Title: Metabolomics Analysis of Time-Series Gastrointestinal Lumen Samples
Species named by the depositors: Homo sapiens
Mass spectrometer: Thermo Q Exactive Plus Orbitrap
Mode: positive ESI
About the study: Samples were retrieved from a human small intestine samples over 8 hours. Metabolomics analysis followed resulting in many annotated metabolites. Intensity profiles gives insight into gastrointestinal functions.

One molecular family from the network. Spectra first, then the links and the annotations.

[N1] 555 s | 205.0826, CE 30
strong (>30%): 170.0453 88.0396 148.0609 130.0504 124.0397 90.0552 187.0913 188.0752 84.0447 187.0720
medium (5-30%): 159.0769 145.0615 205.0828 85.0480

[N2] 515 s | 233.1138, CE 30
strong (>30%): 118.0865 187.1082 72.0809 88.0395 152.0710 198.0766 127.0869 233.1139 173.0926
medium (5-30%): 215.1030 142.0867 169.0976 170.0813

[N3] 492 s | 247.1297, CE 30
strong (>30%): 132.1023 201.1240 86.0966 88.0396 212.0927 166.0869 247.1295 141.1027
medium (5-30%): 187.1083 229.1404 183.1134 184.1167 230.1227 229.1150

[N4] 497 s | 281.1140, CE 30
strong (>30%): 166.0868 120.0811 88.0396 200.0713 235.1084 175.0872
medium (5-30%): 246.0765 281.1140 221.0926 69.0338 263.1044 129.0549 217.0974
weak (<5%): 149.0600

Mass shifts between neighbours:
N4 = N2 +C4 (48.0001)
N3 = N2 +CH2 (14.0159)
N3 = N1 +C3H6 (42.0471)

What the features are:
N4: Neutral formula C13H16N2O5 ([M+H]+); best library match Asp-Phe, SMILES NC(CC(=O)O)C(=O)NC(Cc1ccccc1)C(=O)O. Class: Organic acids and derivatives > Carboxylic acids and derivatives.
N2: Fragments: 187.1082 C8H15N2O3+, 118.0865 C5H12NO2+, 72.0809 C4H10N+. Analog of aspartylleucine (CC(C)CC(NC(=O)C(N)CC(=O)O)C(=O)O); mass difference -14.0157, -CH2. Formula C9H16N2O5, [M+H]+. Probably one CH2 fewer (demethylated form or lower homolog); the site is not known. The link is tentative.
N3: Fragments: 212.0927 C10H14NO4+, 201.1240 C9H17N2O3+, 166.0869 C9H12NO2+, 132.1023 C6H14NO2+, 88.0396 C3H6NO2+, 86.0966 C5H12N+. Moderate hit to aspartylleucine, CC(C)CC(NC(=O)C(N)CC(=O)O)C(=O)O; C10H18N2O5 as [M+H]+. The formula is firmer than the structure. Belongs to Organic acids and derivatives / Carboxylic acids and derivatives.
N1: Fragments: 170.0453 C7H8NO4+, 148.0609 C5H10NO4+, 130.0504 C5H8NO3+, 88.0396 C3H6NO2+. Composition C7H13N2O5+; not identified further. Class: Carboxylic acids and derivatives.
